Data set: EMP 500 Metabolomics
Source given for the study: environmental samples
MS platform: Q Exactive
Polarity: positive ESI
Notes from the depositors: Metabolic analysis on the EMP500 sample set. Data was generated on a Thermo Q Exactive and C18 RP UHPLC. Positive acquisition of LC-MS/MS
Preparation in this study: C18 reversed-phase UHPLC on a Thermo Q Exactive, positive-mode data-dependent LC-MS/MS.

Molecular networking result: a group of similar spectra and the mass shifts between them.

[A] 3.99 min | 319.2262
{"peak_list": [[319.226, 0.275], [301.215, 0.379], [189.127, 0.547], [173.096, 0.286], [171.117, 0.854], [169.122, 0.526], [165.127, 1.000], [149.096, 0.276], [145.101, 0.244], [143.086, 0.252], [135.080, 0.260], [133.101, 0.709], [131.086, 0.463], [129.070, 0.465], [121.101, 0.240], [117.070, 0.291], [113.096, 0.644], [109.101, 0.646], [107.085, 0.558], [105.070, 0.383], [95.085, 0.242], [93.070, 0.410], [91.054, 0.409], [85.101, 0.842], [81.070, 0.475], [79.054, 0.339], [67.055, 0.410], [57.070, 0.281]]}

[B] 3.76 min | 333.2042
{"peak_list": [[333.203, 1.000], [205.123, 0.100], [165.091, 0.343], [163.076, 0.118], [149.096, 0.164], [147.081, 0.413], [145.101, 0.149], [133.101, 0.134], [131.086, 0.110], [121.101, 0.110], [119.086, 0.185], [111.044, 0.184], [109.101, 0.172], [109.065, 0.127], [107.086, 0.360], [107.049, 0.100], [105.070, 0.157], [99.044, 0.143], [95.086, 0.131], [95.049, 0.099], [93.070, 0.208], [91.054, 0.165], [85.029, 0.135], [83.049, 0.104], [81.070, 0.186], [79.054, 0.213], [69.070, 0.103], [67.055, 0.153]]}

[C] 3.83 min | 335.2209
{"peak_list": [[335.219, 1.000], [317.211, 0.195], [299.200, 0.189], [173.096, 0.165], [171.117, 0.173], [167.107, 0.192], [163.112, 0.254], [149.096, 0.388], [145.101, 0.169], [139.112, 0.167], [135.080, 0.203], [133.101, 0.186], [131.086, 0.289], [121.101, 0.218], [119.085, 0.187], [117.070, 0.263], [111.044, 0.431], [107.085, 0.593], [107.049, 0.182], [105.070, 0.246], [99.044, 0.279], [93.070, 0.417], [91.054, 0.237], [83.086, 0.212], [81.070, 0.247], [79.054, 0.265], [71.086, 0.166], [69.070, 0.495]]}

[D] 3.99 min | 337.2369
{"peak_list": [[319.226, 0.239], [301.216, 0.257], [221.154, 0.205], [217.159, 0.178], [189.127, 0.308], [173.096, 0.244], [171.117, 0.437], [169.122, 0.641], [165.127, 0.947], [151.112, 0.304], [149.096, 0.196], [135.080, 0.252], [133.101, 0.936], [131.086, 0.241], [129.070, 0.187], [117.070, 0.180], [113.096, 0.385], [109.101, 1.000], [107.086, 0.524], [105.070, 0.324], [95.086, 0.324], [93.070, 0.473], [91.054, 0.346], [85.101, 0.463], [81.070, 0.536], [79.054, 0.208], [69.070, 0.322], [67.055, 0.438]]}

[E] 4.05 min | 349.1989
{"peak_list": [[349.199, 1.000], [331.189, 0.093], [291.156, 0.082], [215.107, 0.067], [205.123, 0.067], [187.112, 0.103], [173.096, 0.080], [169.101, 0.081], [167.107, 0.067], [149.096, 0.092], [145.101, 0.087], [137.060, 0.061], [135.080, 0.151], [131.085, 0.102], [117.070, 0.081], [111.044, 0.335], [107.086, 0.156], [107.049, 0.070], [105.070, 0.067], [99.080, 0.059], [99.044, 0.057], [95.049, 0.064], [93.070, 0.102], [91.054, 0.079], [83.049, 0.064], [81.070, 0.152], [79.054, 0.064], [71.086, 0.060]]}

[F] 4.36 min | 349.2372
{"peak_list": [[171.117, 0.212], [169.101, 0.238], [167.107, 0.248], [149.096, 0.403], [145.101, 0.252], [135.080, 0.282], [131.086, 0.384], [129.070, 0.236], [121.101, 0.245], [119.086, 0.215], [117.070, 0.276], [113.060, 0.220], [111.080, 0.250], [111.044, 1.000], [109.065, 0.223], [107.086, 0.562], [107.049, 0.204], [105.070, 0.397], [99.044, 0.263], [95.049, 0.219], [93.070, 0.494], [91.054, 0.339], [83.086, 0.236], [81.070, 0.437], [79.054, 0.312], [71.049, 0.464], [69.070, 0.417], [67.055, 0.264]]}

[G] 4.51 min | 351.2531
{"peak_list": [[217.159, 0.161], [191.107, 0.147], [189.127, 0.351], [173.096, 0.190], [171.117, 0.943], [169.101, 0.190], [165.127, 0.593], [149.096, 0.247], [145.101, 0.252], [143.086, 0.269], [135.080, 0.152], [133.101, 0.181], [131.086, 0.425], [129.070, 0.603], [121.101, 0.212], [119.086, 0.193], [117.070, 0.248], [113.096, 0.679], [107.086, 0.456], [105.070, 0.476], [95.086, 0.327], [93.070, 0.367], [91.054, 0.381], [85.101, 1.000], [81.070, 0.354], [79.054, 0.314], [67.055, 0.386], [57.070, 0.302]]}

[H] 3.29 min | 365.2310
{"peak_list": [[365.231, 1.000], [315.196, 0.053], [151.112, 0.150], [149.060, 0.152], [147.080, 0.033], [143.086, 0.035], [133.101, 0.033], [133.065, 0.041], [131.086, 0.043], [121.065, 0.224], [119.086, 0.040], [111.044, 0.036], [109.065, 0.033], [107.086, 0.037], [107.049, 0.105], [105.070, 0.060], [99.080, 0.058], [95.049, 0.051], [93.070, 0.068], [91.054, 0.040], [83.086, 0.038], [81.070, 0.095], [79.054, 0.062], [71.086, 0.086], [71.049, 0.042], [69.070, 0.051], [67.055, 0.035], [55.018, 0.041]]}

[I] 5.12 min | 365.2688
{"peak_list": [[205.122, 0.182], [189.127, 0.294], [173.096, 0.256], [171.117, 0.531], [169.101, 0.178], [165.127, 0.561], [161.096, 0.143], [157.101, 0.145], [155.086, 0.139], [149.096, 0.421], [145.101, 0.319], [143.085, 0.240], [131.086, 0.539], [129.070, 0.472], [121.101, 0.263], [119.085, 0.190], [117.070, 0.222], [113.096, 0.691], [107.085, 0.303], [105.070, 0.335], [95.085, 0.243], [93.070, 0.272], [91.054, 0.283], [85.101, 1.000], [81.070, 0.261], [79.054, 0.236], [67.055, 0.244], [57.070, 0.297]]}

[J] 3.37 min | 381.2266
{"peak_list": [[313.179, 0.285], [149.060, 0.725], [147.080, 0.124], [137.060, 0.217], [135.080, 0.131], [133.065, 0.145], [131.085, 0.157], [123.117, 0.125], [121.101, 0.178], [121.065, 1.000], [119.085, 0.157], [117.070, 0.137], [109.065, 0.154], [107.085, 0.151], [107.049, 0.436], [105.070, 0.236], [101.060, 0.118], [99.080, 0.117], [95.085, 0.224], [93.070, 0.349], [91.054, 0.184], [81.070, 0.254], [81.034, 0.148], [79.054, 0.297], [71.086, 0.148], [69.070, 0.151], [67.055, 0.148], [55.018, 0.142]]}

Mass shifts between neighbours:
F - C: 14.016 (+CH2)
E - C: 13.978 (+O -H2)
C - B: 2.017 (+H2)
D - C: 2.016 (+H2)
H - F: 15.994 (+O)
D - A: 18.011 (+H2O)
G - D: 14.016 (+CH2)
J - H: 15.996 (+O)
I - A: 46.043 (+C2H6O)

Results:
C: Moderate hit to 7-hydroxy-1,4a-dimethyl-9-oxo-7-propan-2-yl-2,3,4,4b,5,6,10,10a-octahydrophenanthrene-1-carboxylic acid, CC(C)C1(O)C=C2C(=O)CC3C(C)(C(=O)O)CCCC3(C)C2CC1; C20H30O4 as [M+H]+. The formula is firmer than the structure.
F: Ion C21H33O4+, likely [M+H]+ of C21H32O4; structure open.
E: Ion C20H29O5+, likely [M+H]+ of C20H28O5; structure open.
B: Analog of 7-ethenyl-1,4a,7-trimethyl-6-oxo-2,3,4,8,8a,9,10,10a-octahydrophenanthrene-1-carboxylic acid (C=CC1(C)CC2CCC3C(C)(C(=O)O)CCCC3(C)C2=CC1=O); mass difference +15.9949, +O. (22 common, 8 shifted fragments) Likely C20H28O4, observed as [M+H]+. The scaffold is a hypothesis.
D: The ion is C20H33O4+.
H: The ion is C21H33O5+.
A: The ion is C20H31O3+.
G: Ion C21H35O4+, likely [M+H]+ of C21H34O4; structure open.
J: The ion is C21H33O6+.
I: The ion is C22H37O4+.
